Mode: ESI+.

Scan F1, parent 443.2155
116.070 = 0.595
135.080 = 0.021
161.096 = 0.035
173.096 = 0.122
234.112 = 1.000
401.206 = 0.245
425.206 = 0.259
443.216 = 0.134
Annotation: Composition C24H31N2O6+; not identified further. Likely class: Benzene and substituted derivatives. Elutes at 11.3 min.
Peaks: 443.216: C24H31N2O6+ (precursor) | 425.206: C24H29N2O5+ loss of H2O | 401.206: C22H29N2O5+ loss of C2H2O | 234.112: C13H16NO3+ | 173.096: C12H13O+ | 116.070: C5H10NO2+

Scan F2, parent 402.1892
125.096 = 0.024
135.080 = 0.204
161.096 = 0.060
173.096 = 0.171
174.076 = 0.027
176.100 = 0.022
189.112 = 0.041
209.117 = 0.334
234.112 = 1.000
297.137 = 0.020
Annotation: Ion C22H28NO6+, likely [M+H]+ of C22H27NO6; structure open. Likely class: Benzene and substituted derivatives. Elutes at 11.3 min.
Candidates for C22H27NO6 [M+H]+, with the chance of each: CC(C)(c1ccc(OCC(O)CO)cc1)c1ccc(OCC2CNC(=O)O2)cc1 (in silico): 0.22 | none of these: 0.78
Peaks: 234.112: C13H16NO3+ | 209.117: C12H17O3+ | 189.112: C9H17O4+ | 173.096: C12H13O+ | 161.096: C11H13O+ | 135.080: C9H11O+

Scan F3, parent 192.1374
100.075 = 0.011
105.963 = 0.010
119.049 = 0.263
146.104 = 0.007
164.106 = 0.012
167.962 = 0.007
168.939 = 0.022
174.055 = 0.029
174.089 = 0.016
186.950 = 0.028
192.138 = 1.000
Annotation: Composition C12H18NO+; not identified further. Likely class: Benzene and substituted derivatives. Elutes at 11.5 min.
Peaks: 192.138: C12H18NO+ (precursor) | 164.106: C10H14NO+ loss of C2H4 | 119.049: C8H7O+ loss of C4H11N | 100.075: C5H10NO+ loss of C7H8

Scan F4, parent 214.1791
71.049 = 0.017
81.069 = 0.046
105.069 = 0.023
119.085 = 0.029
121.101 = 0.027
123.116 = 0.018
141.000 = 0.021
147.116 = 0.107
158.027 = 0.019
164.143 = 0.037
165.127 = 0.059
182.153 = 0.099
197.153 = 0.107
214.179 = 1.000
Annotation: Composition C12H24NO2+; not identified further. Elutes at 11.5 min.
Peaks: 214.179: C12H24NO2+ (precursor) | 197.153: C12H21O2+ loss of NH3 | 182.153: C11H20NO+ loss of CH4O | 165.127: C11H17O+ loss of CH7NO | 164.143: C11H18N+ loss of CH6O2 | 147.116: C11H15+ loss of CH9NO2 | 123.116: C9H15+ loss of C3H9NO2 | 121.101: C9H13+ loss of C3H11NO2 | 119.085: C9H11+ loss of C3H13NO2 | 105.069: C8H9+ | 81.069: C6H9+ | 71.049: C4H7O+

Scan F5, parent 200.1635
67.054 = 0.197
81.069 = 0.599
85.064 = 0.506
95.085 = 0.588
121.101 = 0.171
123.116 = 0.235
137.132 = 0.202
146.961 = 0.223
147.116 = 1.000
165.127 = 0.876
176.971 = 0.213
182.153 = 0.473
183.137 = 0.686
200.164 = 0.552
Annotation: Composition C11H22NO2+; not identified further. Elutes at 11.5 min.
Peaks: 200.164: C11H22NO2+ (precursor) | 183.137: C11H19O2+ loss of NH3 | 182.153: C11H20NO+ loss of H2O | 165.127: C11H17O+ loss of H2O + NH3 | 147.116: C11H15+ loss of 2 H2O + NH3 | 137.132: C10H17+ loss of CH5NO2 | 123.116: C9H15+ loss of C2H7NO2 | 121.101: C9H13+ loss of C2H9NO2 | 95.085: C7H11+ | 85.064: C5H9O+ | 81.069: C6H9+ | 67.054: C5H7+

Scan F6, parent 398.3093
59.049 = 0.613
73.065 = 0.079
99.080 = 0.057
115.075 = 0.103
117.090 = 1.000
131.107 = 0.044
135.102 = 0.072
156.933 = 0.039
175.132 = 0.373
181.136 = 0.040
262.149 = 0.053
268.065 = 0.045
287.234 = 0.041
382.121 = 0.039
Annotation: Ion C19H44NO7+, likely [M+NH4]+ of C19H40O7; structure open. Likely class: Organooxygen compounds. Elutes at 11.7 min.
Peaks: 175.132: C9H19O3+ | 135.102: C6H15O3+ | 131.107: C7H15O2+ | 117.090: C6H13O2+ | 115.075: C6H11O2+ | 99.080: C6H11O+ | 73.065: C4H9O+ | 59.049: C3H7O+

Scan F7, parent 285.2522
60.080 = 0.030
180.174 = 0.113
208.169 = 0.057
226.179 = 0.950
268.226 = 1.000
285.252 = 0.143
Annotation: Composition C16H33N2O2+; not identified further. Likely class: Fatty Acyls. Elutes at 11.8 min.
Peaks: 285.252: C16H33N2O2+ (precursor) | 268.226: C16H30NO2+ loss of NH3 | 226.179: C13H24NO2+ loss of C3H9N | 208.169: C13H22NO+ loss of C3H11NO | 180.174: C12H22N+

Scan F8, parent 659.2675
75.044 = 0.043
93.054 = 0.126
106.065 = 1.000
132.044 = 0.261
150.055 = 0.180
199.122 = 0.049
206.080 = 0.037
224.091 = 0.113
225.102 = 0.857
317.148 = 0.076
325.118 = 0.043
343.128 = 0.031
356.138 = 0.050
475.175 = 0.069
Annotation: Ion C35H39N4O9+, likely [M+H]+ of C35H38N4O9; structure open. Likely class: Benzene and substituted derivatives. Elutes at 11.9 min.
Candidates for C35H38N4O9 [M+H]+, with the chance of each: O=C(Nc1ccc(Cc2ccc(NC(=O)OCC(O)CO)cc2)cc1)Nc1ccc(Cc2ccc(NC(=O)OCC(O)CO)cc2)cc1 (in silico): 0.20 | none of these: 0.80
Peaks: 475.175: C28H27O7+ | 356.138: C22H18N3O2+ | 325.118: C18H17N2O4+ | 317.148: C17H21N2O4+ | 225.102: C14H13N2O+ | 224.091: C11H14NO4+ | 199.122: C13H15N2+ | 150.055: C8H8NO2+ | 132.044: C8H6NO+ | 106.065: C7H8N+ | 93.054: C3H9O3+ | 75.044: C3H7O2+

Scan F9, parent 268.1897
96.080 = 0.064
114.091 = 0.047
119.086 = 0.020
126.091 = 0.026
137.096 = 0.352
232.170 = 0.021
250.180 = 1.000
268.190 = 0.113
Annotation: Ion C15H26NO3+, likely [M+H]+ of C15H25NO3; structure open. Elutes at 12.0 min.
Candidates for C15H25NO3 [M+H]+, with the chance of each: 2-[1-[(2-oxoazepan-1-yl)methyl]cyclohexyl]acetic acid, O=C(O)CC1(CN2CCCCCC2=O)CCCCC1: 0.45 | none of these: 0.55
Peaks: 268.190: C15H26NO3+ (precursor) | 250.180: C15H24NO2+ loss of H2O | 137.096: C9H13O+ | 114.091: C6H12NO+ | 96.080: C6H10N+

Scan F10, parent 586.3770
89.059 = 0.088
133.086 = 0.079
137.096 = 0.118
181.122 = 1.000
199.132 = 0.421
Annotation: Ion C27H56NO12+, likely [M+NH4]+ of C27H52O12; structure open. Elutes at 12.0 min.
Peaks: 199.132: C11H19O3+ | 181.122: C11H17O2+ | 137.096: C9H13O+ | 133.086: C6H13O3+ | 89.059: C4H9O2+

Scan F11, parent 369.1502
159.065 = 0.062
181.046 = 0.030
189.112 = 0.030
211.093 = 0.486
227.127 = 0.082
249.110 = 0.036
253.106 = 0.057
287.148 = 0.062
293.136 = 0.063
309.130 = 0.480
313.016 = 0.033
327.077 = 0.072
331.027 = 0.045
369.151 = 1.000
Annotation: Ion C16H26NaO8+, likely [M+Na]+ of C16H26O8; structure open. Elutes at 12.1 min.
Peaks: 369.151: C16H26NaO8+ (precursor) | 309.130: C14H22NaO6+ loss of C2H4O2 | 287.148: C14H23O6+ loss of C2H3NaO2 | 253.106: C13H17O5+ | 249.110: C12H18NaO4+ | 227.127: C12H19O4+ | 211.093: C9H16NaO4+ | 189.112: C9H17O4+ | 181.046: C7H10NaO4+ | 159.065: C7H11O4+

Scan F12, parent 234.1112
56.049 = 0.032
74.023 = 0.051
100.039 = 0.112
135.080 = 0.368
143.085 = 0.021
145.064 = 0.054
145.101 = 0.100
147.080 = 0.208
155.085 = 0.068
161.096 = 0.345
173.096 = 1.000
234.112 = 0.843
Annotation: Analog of Metaxalone (Cc1cc(C)cc(OCC2CNC(=O)O2)c1); mass difference +12.0000, +C. Formula C13H15NO3, [M+H]+. The scaffold is a hypothesis. Elutes at 12.3 min.
Peaks: 234.112: C13H16NO3+ (precursor) | 173.096: C12H13O+ loss of CH3NO2 | 161.096: C11H13O+ loss of C2H3NO2 | 155.085: C12H11+ loss of CH5NO3 | 147.080: C10H11O+ loss of C3H5NO2 | 145.101: C11H13+ loss of C2H3NO3 | 145.064: C10H9O+ loss of C3H7NO2 | 143.085: C11H11+ loss of C2H5NO3 | 135.080: C9H11O+ loss of C4H5NO2 | 100.039: C4H6NO2+ | 74.023: C2H4NO2+ | 56.049: C3H6N+

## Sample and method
Instrument: LTQ Orbitrap Elite
Run type: blank
Title: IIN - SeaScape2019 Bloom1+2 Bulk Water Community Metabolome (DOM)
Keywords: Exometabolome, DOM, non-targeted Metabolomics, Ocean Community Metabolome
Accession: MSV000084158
